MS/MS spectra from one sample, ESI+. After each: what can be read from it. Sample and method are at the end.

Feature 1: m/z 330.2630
{71.0855 / 34 = C5H11+; 81.0699 / 13 = C6H9+; 83.0854 / 17 = C6H11+; 92.0776 / 13; 92.0827 / 11; 95.0853 / 15 = C7H11+; 97.1012 / 29 = C7H13+; 99.0804 / 65 = C6H11O+; 125.0962 / 63 = C8H13O+; 133.1009 / 13 = C10H13+ (loss of C8H23NO4); 161.1323 / 23 = C12H17+ (loss of C6H19NO4); 189.1124 / 100 = C9H17O4+ (loss of C9H19N); 212.1647 / 23 = C12H22NO2+ (loss of C6H14O2); 277.2159 / 26 = C18H29O2+ (loss of 2 H2O + NH3)}
Ion formula C18H36NO4+; adduct and structure open. RT 11.3 min.

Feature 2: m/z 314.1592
{55.0545 / 4 = C4H7+; 83.0855 / 14 = C6H11+; 126.0913 / 100 = C7H12NO+ (loss of C8H12O5); 148.0753 / 2; 186.1127 / 2; 196.1331 / 6 = C11H18NO2+ (loss of C4H6O4); 224.1276 / 2; 236.1279 / 21 = C13H18NO3+ (loss of C2H6O3); 250.1435 / 8 = C14H20NO3+ (loss of CH2O2 + H2O); 254.1383 / 2; 273.1599 / 1; 278.1384 / 20 = C15H20NO4+ (loss of 2 H2O); 296.1489 / 16 = C15H22NO5+ (loss of H2O); 314.1595 / 24 = precursor}
Ion formula C15H24NO6+; adduct and structure open. Likely class: Carboxylic acids and derivatives. RT 11.3 min.

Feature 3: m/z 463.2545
{70.0652 / 3; 86.0964 / 48 = C5H12N+; 99.0799 / 1; 116.0705 / 33 = C5H10NO2+; 120.0808 / 4; 126.0910 / 2; 175.1080 / 2; 207.1127 / 60 = C11H15N2O2+; 229.1549 / 14 = C11H21N2O3+; 235.1075 / 100 = C12H15N2O3+; 303.1710 / 3; 338.1224 / 5; 348.1907 / 11 = C18H26N3O4+ (loss of C5H9NO2); 463.2485 / 4}
Likely formula C23H34N4O6 ([M+H]+, ion C23H35N4O6+). Likely class: Polypeptides. RT 10.9 min.
Chance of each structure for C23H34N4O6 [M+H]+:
CCC(C)C(NC(=O)C(Cc1ccccc1)NC(=O)C(N)CO)C(=O)N1CCCC1C(=O)O (in silico) (0.07)
CC(C)CC(NC(=O)C(Cc1ccccc1)NC(=O)C(N)CO)C(=O)N1CCCC1C(=O)O (in silico) (0.07)
none of these (0.86)

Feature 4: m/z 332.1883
{95.0856 / 9 = C7H11+; 121.0647 / 12 = C8H9O+; 149.1324 / 14 = C11H17+ (loss of C5H13NO4S); 159.1167 / 10 = C12H15+ (loss of C4H15NO4S); 173.1324 / 31 = C13H17+ (loss of C3H13NO4S); 191.1426 / 28 = C13H19O+ (loss of C3H11NO3S); 201.1278 / 34 = C14H17O+ (loss of C2H13NO3S); 209.1535 / 30 = C13H21O2+ (loss of C3H9NO2S); 219.1378 / 100 = C14H19O2+ (loss of C2H11NO2S); 237.1484 / 68 = C14H21O3+ (loss of C2H9NOS); 255.1593 / 95 = C14H23O4+ (loss of C2H7NS); 287.1305 / 14 = C14H23O4S+ (loss of C2H7N); 315.1620 / 48 = C16H27O4S+ (loss of NH3); 332.1884 / 18 = precursor}
Ion formula C16H30NO4S+; adduct and structure open. RT 11.4 min.

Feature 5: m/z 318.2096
{81.0698 / 19 = C6H9+; 83.0855 / 19 = C6H11+; 123.1166 / 17 = C9H15+ (loss of C7H17NO3S); 126.0911 / 22; 161.1322 / 15 = C12H17+ (loss of C4H15NO3S); 163.1480 / 100 = C12H19+ (loss of C4H13NO3S); 187.1483 / 29 = C14H19+ (loss of C2H13NO3S); 205.1585 / 33 = C14H21O+ (loss of C2H11NO2S); 223.1697 / 19 = C14H23O2+ (loss of C2H9NOS); 230.1362 / 16; 283.1722 / 22 = C16H27O2S+ (loss of H2O + NH3); 290.1576 / 21; 301.1828 / 53 = C16H29O3S+ (loss of NH3); 318.2094 / 23 = precursor}
Ion formula C16H32NO3S+; adduct and structure open. RT 11.5 min.

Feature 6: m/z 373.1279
{126.0914 / 2; 271.0971 / 3; 281.0817 / 6 = C17H13O4+ (loss of C3H8O3); 283.0956 / 2; 309.1119 / 2; 313.1067 / 51 = C18H17O5+ (loss of C2H4O2); 327.0864 / 1; 327.1244 / 1; 341.1480 / 3; 355.1172 / 100 = C20H19O6+ (loss of H2O); 356.1857 / 2; 373.1286 / 4 = precursor}
Likely formula C20H20O7 ([M+H]+, ion C20H21O7+). RT 11.5 min.

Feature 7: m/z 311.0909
{121.0282 / 20 = C7H5O2+ (loss of C11H10O3); 147.0438 / 19 = C9H7O2+ (loss of C9H8O3); 188.0699 / 5; 197.1301 / 4; 223.0752 / 47 = C15H11O2+ (loss of C3H4O3); 225.0906 / 16 = C15H13O2+ (loss of C3H2O3); 237.0909 / 30 = C16H13O2+ (loss of C2H2O3); 251.0699 / 100 = C16H11O3+ (loss of C2H4O2); 265.0853 / 24 = C17H13O3+ (loss of CH2O2); 269.0806 / 11 = C16H13O4+ (loss of C2H2O); 275.1998 / 5; 283.0952 / 6; 293.0800 / 24 = C18H13O4+ (loss of H2O); 311.0914 / 25 = precursor}
Ion formula C18H15O5+; adduct and structure open. RT 10.9 min.

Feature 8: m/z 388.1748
{83.0855 / 2; 84.0806 / 2; 126.0918 / 3; 133.0648 / 100 = C9H9O+; 137.0594 / 6 = C8H9O2+; 177.0540 / 12 = C10H9O3+; 193.0489 / 9 = C10H9O4+ (loss of C11H17NO2); 205.0495 / 40 = C11H9O4+ (loss of C10H17NO2); 238.1071 / 46 = C12H16NO4+ (loss of C9H10O2); 250.1072 / 65 = C13H16NO4+ (loss of C8H10O2); 297.1120 / 26 = C18H17O4+ (loss of C3H9NO2); 325.1070 / 25 = C19H17O5+ (loss of C2H9NO); 370.1645 / 64 = C21H24NO5+ (loss of H2O); 388.1758 / 30 = precursor}
Ion formula probably C21H26NO6+. RT 11.3 min.

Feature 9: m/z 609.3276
{51.9151 / 2; 299.1387 / 1; 301.1542 / 3; 343.1646 / 10 = C19H23N2O4+; 344.1724 / 4; 359.1597 / 4; 360.1672 / 1; 394.2122 / 3; 438.2018 / 2; 466.2331 / 100 = C26H32N3O5+ (loss of C7H13NO2); 467.2410 / 31; 468.2487 / 18 = C26H34N3O5+ (loss of C7H11NO2); 591.3173 / 47 = C33H43N4O6+ (loss of H2O); 609.3279 / 6 = precursor}
Likely formula C33H44N4O7 ([M+H]+, ion C33H45N4O7+). RT 10.9 min.

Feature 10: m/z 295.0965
{95.0853 / 1; 107.0492 / 4 = C7H7O+ (loss of C11H8O3); 121.1012 / 1; 145.0641 / 1; 182.0791 / 3; 221.0959 / 2 = C16H13O+ (loss of C2H2O3); 231.0799 / 3 = C17H11O+ (loss of CH2O2 + H2O); 239.1059 / 1; 249.0904 / 17 = C17H13O2+ (loss of CH2O2); 259.0748 / 2 = C18H11O2+ (loss of 2 H2O); 277.0858 / 47 = C18H13O3+ (loss of H2O); 277.1356 / 1; 277.2162 / 2; 295.0963 / 100 = precursor}
Ion formula C18H15O4+; adduct and structure open. RT 11.5 min.

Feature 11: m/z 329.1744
{133.1010 / 14 = C10H13+ (loss of C10H12O4); 151.0753 / 60 = C9H11O2+ (loss of C11H14O2); 151.1114 / 16 = C10H15O+ (loss of C10H10O3); 165.0907 / 15 = C10H13O2+ (loss of C10H12O2); 191.1066 / 10 = C12H15O2+ (loss of C8H10O2); 237.1636 / 11 = C18H21+ (loss of C2H4O4); 255.1737 / 30 = C18H23O+ (loss of C2H2O3); 259.1687 / 35 = C17H23O2+ (loss of C3H2O2); 265.1585 / 14 = C19H21O+ (loss of CH2O2 + H2O); 273.1850 / 28 = C18H25O2+ (loss of C2O2); 283.1687 / 61 = C19H23O2+ (loss of CH2O2); 301.1795 / 85 = C19H25O3+ (loss of CO); 311.1645 / 31 = C20H23O3+ (loss of H2O); 329.1749 / 100 = precursor}
Ion formula C20H25O4+; adduct and structure open. RT 11.1 min.

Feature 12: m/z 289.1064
{55.0182 / 7 = C3H3O+; 85.0647 / 19 = C5H9O+; 92.0792 / 5; 133.0642 / 5 = C9H9O+ (loss of C7H8O4); 163.0388 / 9 = C9H7O3+ (loss of C7H10O2); 203.0336 / 58 = C11H7O4+ (loss of C5H10O); 205.0498 / 28 = C11H9O4+ (loss of C5H8O); 217.0491 / 10 = C12H9O4+ (loss of C4H8O); 229.0858 / 21 = C14H13O3+ (loss of C2H4O2); 243.0999 / 6; 247.0962 / 19 = C14H15O4+ (loss of C2H2O); 271.0951 / 37; 271.1697 / 9; 289.1069 / 100 = precursor}
Ion formula C16H17O5+; adduct and structure open. Likely class: Coumarins and derivatives. RT 11.0 min.

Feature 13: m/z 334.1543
{92.0794 / 3; 130.0651 / 100 = C9H8N+ indolylmethyl (quinolinium); 144.0810 / 15 = C10H10N+ (loss of C10H10N2O2); 148.0757 / 3; 155.0495 / 3; 188.0705 / 9 = C11H10NO2+ from *C(Cc1c[nH]c2ccccc12)C(=O)O; 205.0969 / 8 = C11H13N2O2+ (loss of C9H7N); 217.0972 / 12 = C12H13N2O2+ (loss of C8H7N); 288.1230 / 4}
[M+H]+ of C20H19N3O2; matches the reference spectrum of O=C(O)C(Cc1c[nH]c2ccccc12)NCc1c[nH]c2ccccc12. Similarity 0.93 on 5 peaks. RT 11.0 min.

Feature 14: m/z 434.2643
{86.0964 / 13 = C5H12N+; 126.0909 / 2 = C7H12NO+; 168.1019 / 7 = C9H14NO2+; 180.1021 / 3 = C10H14NO2+; 194.1049 / 7 = C10H14N2O2+•; 263.1752 / 8 = C15H23N2O2+ (loss of C8H13NO3); 291.1701 / 18 = C16H23N2O3+ (loss of C7H13NO2); 293.1859 / 2 = C16H25N2O3+ (loss of C7H11NO2); 303.1697 / 4 = C17H23N2O3+ (loss of C6H13NO2); 309.1808 / 21 = C16H25N2O4+ (loss of C7H11NO); 321.1807 / 12 = C17H25N2O4+ (loss of C6H11NO); 388.2590 / 5 = C22H34N3O3+ (loss of CH2O2); 416.2537 / 5 = C23H34N3O4+ (loss of H2O); 434.2647 / 100 = precursor}
Ion formula C23H36N3O5+; adduct and structure open. RT 11.3 min.

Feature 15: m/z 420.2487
{71.0856 / 2 = C5H11+; 72.0808 / 15 = C4H10N+; 126.0912 / 2 = C7H12NO+; 168.1021 / 8 = C9H14NO2+; 180.1017 / 2 = C10H14NO2+; 194.1045 / 6 = C10H14N2O2+•; 249.1591 / 7 = C14H21N2O2+ (loss of C8H13NO3); 277.1543 / 13 = C15H21N2O3+ (loss of C7H13NO2); 295.1653 / 22 = C15H23N2O4+ (loss of C7H11NO); 303.1712 / 4 = C17H23N2O3+ (loss of C5H11NO2); 321.1804 / 14 = C17H25N2O4+ (loss of C5H9NO); 374.2430 / 7 = C21H32N3O3+ (loss of CH2O2); 402.2367 / 3; 420.2485 / 100 = precursor}
Ion formula C22H34N3O5+; adduct and structure open. RT 10.8 min.

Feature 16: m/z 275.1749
{55.0546 / 1; 83.0854 / 3; 108.0807 / 7 = C7H10N+ (loss of C9H13NO2); 126.0912 / 13 = C7H12NO+ (loss of C9H11NO); 150.0913 / 100 = C9H12NO+ (loss of C7H11NO); 233.1646 / 9 = C14H21N2O+ (loss of C2H2O); 275.1750 / 43 = precursor}
Ion formula probably C16H23N2O2+. RT 11.6 min.

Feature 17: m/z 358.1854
{55.0546 / 5 = C4H7+; 83.0854 / 10 = C6H11+; 86.0964 / 9 = C5H12N+; 119.0857 / 3; 126.0913 / 100 = C7H12NO+; 132.1015 / 4; 163.1114 / 4 = C11H15O+ (loss of C6H13NO6); 191.1064 / 4; 212.1285 / 8 = C11H18NO3+ (loss of C6H10O4); 248.0631 / 7; 294.2063 / 5; 312.2157 / 10; 340.1752 / 61 = C17H26NO6+ (loss of H2O); 340.2137 / 3}
Precursor ion composition C17H28NO7+; no structure assigned. RT 11.1 min.

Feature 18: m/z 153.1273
{55.0182 / 20 = C3H3O+ (loss of C7H14); 55.0544 / 7 = C4H7+ (loss of C6H10O); 67.0543 / 10 = C5H7+ (loss of C5H10O); 79.0542 / 10 = C6H7+ (loss of C4H10O); 83.0491 / 55 = C5H7O+ (loss of C5H10); 93.0699 / 22 = C7H9+ (loss of C3H8O); 95.0855 / 7 = C7H11+ (loss of C3H6O); 97.0649 / 27 = C6H9O+ (loss of C4H8); 107.0852 / 19 = C8H11+ (loss of C2H6O); 109.1015 / 7 = C8H13+ (loss of C2H4O); 111.9682 / 12; 135.0441 / 20; 135.1167 / 12 = C10H15+ (loss of H2O); 153.1274 / 100 = precursor}
Ion formula C10H17O+; adduct and structure open. RT 11.6 min.

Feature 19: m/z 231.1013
{106.0651 / 3; 107.0730 / 9; 108.0807 / 2; 131.0856 / 2 = C10H11+ (loss of C4H4O3); 145.1016 / 2 = C11H13+ (loss of C3H2O3); 157.1011 / 2 = C12H13+ (loss of C2H2O3); 159.0807 / 5 = C11H11O+ (loss of C3H4O2); 159.1164 / 5 = C12H15+ (loss of C2O3); 185.0962 / 3 = C13H13O+ (loss of CH2O2); 187.1111 / 7 = C13H15O+ (loss of CO2); 203.0702 / 27 = C12H11O3+ (loss of C2H4); 203.1553 / 5; 213.0910 / 13 = C14H13O2+ (loss of H2O); 231.1013 / 100 = precursor}
Ion formula C14H15O3+; adduct and structure open. RT 11.3 min.

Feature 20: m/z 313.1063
{107.0491 / 7 = C7H7O+; 123.0439 / 5 = C7H7O2+ (loss of C11H10O3); 149.0599 / 8 = C9H9O2+ (loss of C9H8O3); 161.0596 / 5 = C10H9O2+ (loss of C8H8O3); 189.0545 / 9 = C11H9O3+ (loss of C7H8O2); 191.0697 / 4 = C11H11O3+ (loss of C7H6O2); 203.0708 / 11 = C12H11O3+ (loss of C6H6O2); 253.0852 / 6 = C16H13O3+ (loss of C2H4O2); 267.1002 / 15; 271.0960 / 36 = C16H15O4+ (loss of C2H2O); 277.0861 / 7 = C18H13O3+ (loss of 2 H2O); 277.2164 / 7; 295.0960 / 44 = C18H15O4+ (loss of H2O); 313.1064 / 100 = precursor}
Ion formula C18H17O5+; adduct and structure open. RT 11.2 min.

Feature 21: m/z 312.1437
{124.0757 / 100 = C7H10NO+ (loss of C8H12O5); 138.0911 / 16 = C8H12NO+ (loss of C7H10O5); 166.0862 / 47 = C9H12NO2+ (loss of C6H10O4); 206.1175 / 4 = C12H16NO2+ (loss of C3H6O4); 224.0788 / 11; 234.1124 / 20 = C13H16NO3+ (loss of C2H6O3); 238.0940 / 8; 248.1277 / 14 = C14H18NO3+ (loss of CH2O2 + H2O); 252.0732 / 26; 266.0892 / 5; 276.1230 / 25 = C15H18NO4+ (loss of 2 H2O); 294.0855 / 6; 294.1336 / 48 = C15H20NO5+ (loss of H2O); 312.1448 / 53 = precursor}
Ion formula C15H22NO6+; adduct and structure open. RT 10.9 min.

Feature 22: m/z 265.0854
{87.0451 / 2; 122.0724 / 2; 143.0504 / 2; 144.0583 / 3; 179.1552 / 2; 191.0865 / 2; 209.0961 / 6 = C15H13O+ (loss of C2O2); 219.0807 / 20 = C16H11O+ (loss of CH2O2); 223.0752 / 52 = C15H11O2+ (loss of C2H2O); 237.0908 / 100 = C16H13O2+ (loss of CO); 247.0755 / 8 = C17H11O2+ (loss of H2O); 247.1318 / 1; 247.1693 / 2; 265.0851 / 93 = precursor}
Ion formula C17H13O3+; adduct and structure open. RT 10.9 min.

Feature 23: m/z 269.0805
{81.0332 / 4; 95.0856 / 3; 107.0491 / 6 = C7H7O+ (loss of C9H6O3); 121.0285 / 13 = C7H5O2+ (loss of C9H8O2); 131.0491 / 65 = C9H7O+ (loss of C7H6O3); 175.0387 / 4 = C10H7O3+ (loss of C6H6O); 197.0962 / 9 = C14H13O+ (loss of C2O3); 209.0267 / 7; 210.0674 / 5; 223.0751 / 93 = C15H11O2+ (loss of CH2O2); 225.0909 / 55 = C15H13O2+ (loss of CO2); 241.0853 / 4 = C15H13O3+ (loss of CO); 251.0698 / 30 = C16H11O3+ (loss of H2O); 269.0807 / 100 = precursor}
Ion formula C16H13O4+; adduct and structure open. RT 10.9 min.

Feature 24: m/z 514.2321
{107.0490 / 56 = C7H7O+; 130.0652 / 78 = C9H8N+; 147.0442 / 7 = C9H7O2+; 236.1067 / 100 = C16H14NO+; 248.1074 / 18 = C17H14NO+; 262.1082 / 18 = C14H16NO4+; 276.1017 / 11 = C18H14NO2+; 285.1233 / 79 = C16H17N2O3+; 328.1331 / 18 = C22H18NO2+ (loss of C8H14N2O3); 342.1483 / 9 = C23H20NO2+ (loss of C7H12N2O3); 354.1484 / 6 = C24H20NO2+ (loss of C6H12N2O3); 371.1952 / 7 = C21H27N2O4+ (loss of C9H5NO); 391.1648 / 65 = C23H23N2O4+ (loss of C7H9NO); 497.2078 / 39 = C30H29N2O5+ (loss of NH3)}
Ion formula C30H32N3O5+; adduct and structure open. RT 11.5 min.

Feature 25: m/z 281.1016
{95.0856 / 3; 135.0803 / 9 = C9H11O+ (loss of C5H6O5); 161.0599 / 3; 179.0703 / 76 = C10H11O3+ (loss of C4H6O3); 193.0866 / 3; 195.1006 / 7 = C11H15O3+ (loss of C3H2O3); 203.0703 / 8 = C12H11O3+ (loss of C2H6O3); 207.1008 / 3; 221.0588 / 4; 221.0807 / 100 = C12H13O4+ (loss of C2H4O2); 235.0958 / 6 = C13H15O4+ (loss of CH2O2); 239.0913 / 88 = C12H15O5+ (loss of C2H2O); 263.0904 / 8 = C14H15O5+ (loss of H2O); 281.1020 / 11 = precursor}
Likely formula C14H16O6 ([M+H]+, ion C14H17O6+). RT 11.4 min.

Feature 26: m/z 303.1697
{55.0545 / 6 = C4H7+; 83.0854 / 17 = C6H11+; 108.0806 / 23 = C7H10N+ (loss of C10H13NO3); 126.0912 / 63 = C7H12NO+ (loss of C10H11NO2); 136.0756 / 17 = C8H10NO+ (loss of C9H13NO2); 150.0912 / 100 = C9H12NO+ (loss of C8H11NO2); 178.0860 / 78 = C10H12NO2+ (loss of C7H11NO); 233.1645 / 10 = C14H21N2O+ (loss of C3H2O2); 257.1276 / 25 = C15H17N2O2+ (loss of C2H6O); 261.1594 / 10 = C15H21N2O2+ (loss of C2H2O); 275.1749 / 42 = C16H23N2O2+ (loss of CO); 285.1227 / 35; 285.1584 / 8; 303.1695 / 16 = precursor}
Ion formula C17H23N2O3+; adduct and structure open. RT 11.6 min.

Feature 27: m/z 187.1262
{83.0855 / 15 = C6H11+ (loss of C3H8N2S); 88.0214 / 100 = C3H6NS+ (loss of C6H13N); 105.0477 / 7 = C3H9N2S+ (loss of C6H10); 131.0853 / 7; 146.0603 / 7; 187.1264 / 98 = precursor}
Likely formula C9H18N2S ([M+H]+, ion C9H19N2S+). RT 11.2 min.
Chance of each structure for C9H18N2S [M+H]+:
3-cyclohexyl-1,1-dimethylthiourea, CN(C)C(=S)NC1CCCCC1 (0.12)
CSCC(N)=NC1CCCCC1 (in silico) (0.10)
3-butyl-2,3,6,7-tetrahydro-1,4-thiazepin-5-amine, CCCCC1CSCCC(N)=N1 (0.03)
none of these (0.75)

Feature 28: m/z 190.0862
{91.0542 / 2 = C7H7+ (loss of C4H5NO2); 117.0699 / 1; 121.0647 / 22 = C8H9O+ (loss of C3H3NO); 134.0598 / 1; 134.0964 / 4 = C9H12N+ (loss of C2O2); 144.0804 / 1; 145.0650 / 1; 147.0676 / 5 = C9H9NO+•; 149.0237 / 2; 162.0555 / 2 = C9H8NO2+ (loss of C2H4); 162.0912 / 37 = C10H12NO+ (loss of CO); 167.0557 / 1; 175.0627 / 2; 190.0862 / 100 = precursor}
Ion formula C11H12NO2+; adduct and structure open. RT 11.3 min.

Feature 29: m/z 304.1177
{122.0598 / 2; 138.0913 / 4 = C8H12NO+ (loss of C8H6O4); 164.0703 / 5 = C9H10NO2+ (loss of C7H8O3); 190.0862 / 3; 202.0862 / 2; 216.1013 / 3; 230.1171 / 6 = C14H16NO2+ (loss of C2H2O3); 243.1010 / 3; 244.0959 / 2; 257.1279 / 2; 258.1114 / 92 = C15H16NO3+ (loss of CH2O2); 258.1318 / 17; 286.1042 / 16; 304.1167 / 100 = precursor}
Ion formula C16H18NO5+; adduct and structure open. RT 10.9 min.

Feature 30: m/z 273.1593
{84.0807 / 4 = C5H10N+ (loss of C11H11NO2); 129.1021 / 5 = C6H13N2O+ (loss of C10H8O); 130.0651 / 5 = C9H8N+ (loss of C7H13NO2); 130.0867 / 4 = C6H12NO2+ (loss of C10H9N); 131.0855 / 4 = C10H11+ (loss of C6H10N2O2); 148.0756 / 7 = C9H10NO+ (loss of C7H11NO); 168.0807 / 19 = C12H10N+ (loss of C4H11NO2); 188.0699 / 10 = C11H10NO2+ (loss of C5H11N); 196.1124 / 17 = C14H14N+ (loss of C2H7NO2); 200.1436 / 17 = C14H18N+ (loss of C2H3NO2); 210.1274 / 13 = C15H16N+ (loss of CH5NO2); 214.0861 / 9 = C13H12NO2+ (loss of C3H9N); 256.1329 / 100 = C16H18NO2+ (loss of NH3); 256.1600 / 4}
Ion formula probably C16H21N2O2+. RT 10.8 min.

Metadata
Sample origin: Homo sapiens
Material: stool
Method: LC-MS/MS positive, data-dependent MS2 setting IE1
Extract: wet
Treatment: omnivore diet
Project: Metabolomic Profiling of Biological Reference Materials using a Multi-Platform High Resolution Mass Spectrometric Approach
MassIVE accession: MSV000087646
